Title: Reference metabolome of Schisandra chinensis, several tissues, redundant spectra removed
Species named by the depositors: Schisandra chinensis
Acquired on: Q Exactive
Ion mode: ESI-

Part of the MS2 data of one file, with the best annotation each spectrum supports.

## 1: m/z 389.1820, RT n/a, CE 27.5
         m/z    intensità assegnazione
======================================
     59.0139          999    C2H3O2-
    167.1077          461  C10H15O2-
    123.0089           83
    138.0326           70
    177.0553           37
    113.0248           35
     71.0138           33
    168.1111           33
    315.9712           32
    189.8402           30
ID: The ion is C18H29O9-.

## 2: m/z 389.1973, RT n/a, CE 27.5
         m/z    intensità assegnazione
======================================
    389.1973          999  precursor
    374.1735          922 C21H26O6-•
    137.0246          673    C7H5O3-
    125.0246          588    C6H5O3-
    359.1503          375 C20H23O6- (C2H6 lost)
    164.0485          128   C9H8O3-•
    179.0713          123  C10H11O3-
    375.1767          120
    139.0403          102    C7H7O3-
    124.0167          101   C6H4O3-•
ID: C22H29O6-; most likely C22H30O6 as [M-H]-. No structure assigned.
Ranked candidates for C22H30O6 [M-H]-: Pregomisin, COc1cc(CC(C)C(C)Cc2cc(O)c(OC)c(OC)c2)cc(O)c1OC, p=0.42; COc1cc(CC(C)C(C)Cc2cc(OC)c(O)c(OC)c2)cc(OC)c1O, p=0.16; not listed, p=0.42

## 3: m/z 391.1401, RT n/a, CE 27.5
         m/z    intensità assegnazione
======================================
     59.0139          999    C2H3O2-
    343.1189          578 C19H19O6- (CH4O2 lost)
    150.0324          450   C8H6O3-•
     71.0139          353    C3H3O2-
    101.0246          297    C4H5O3-
    195.0665          278  C10H11O4-
    165.0559          247    C9H9O3-
     89.0246          160    C3H5O3-
    161.0459          151    C6H9O5-
    149.0248          144    C8H5O3-
ID: The ion is C20H23O8-.

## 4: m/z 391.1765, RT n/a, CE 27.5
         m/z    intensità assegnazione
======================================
    391.1762          999  precursor
    139.0403          791    C7H7O3-
    124.0167          564   C6H4O3-•
    153.0195          422    C7H5O4-
    164.0480          347   C9H8O3-•
    167.0349          327    C8H7O4-
    137.0245          311    C7H5O3-
    165.0558          286    C9H9O3-
    152.0117          275   C7H4O4-•
    109.0296          223    C6H5O2-
ID: C21H27O7-; most likely C21H28O7 as [M-H]-. No structure assigned.

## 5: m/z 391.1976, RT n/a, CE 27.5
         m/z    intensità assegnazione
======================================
     59.0138          999    C2H3O2-
    150.0325          165   C8H6O3-•
    173.0456          161    C7H9O5-
    191.0562          148   C7H11O6-
    165.0556          131    C9H9O3-
     71.0139          122    C3H3O2-
    195.0662           82  C10H11O4-
    135.0453           74    C8H7O2-
    101.0244           73    C4H5O3-
    353.0883           69
ID: C18H31O9-; most likely C18H32O9 as [M-H]-. No structure assigned.
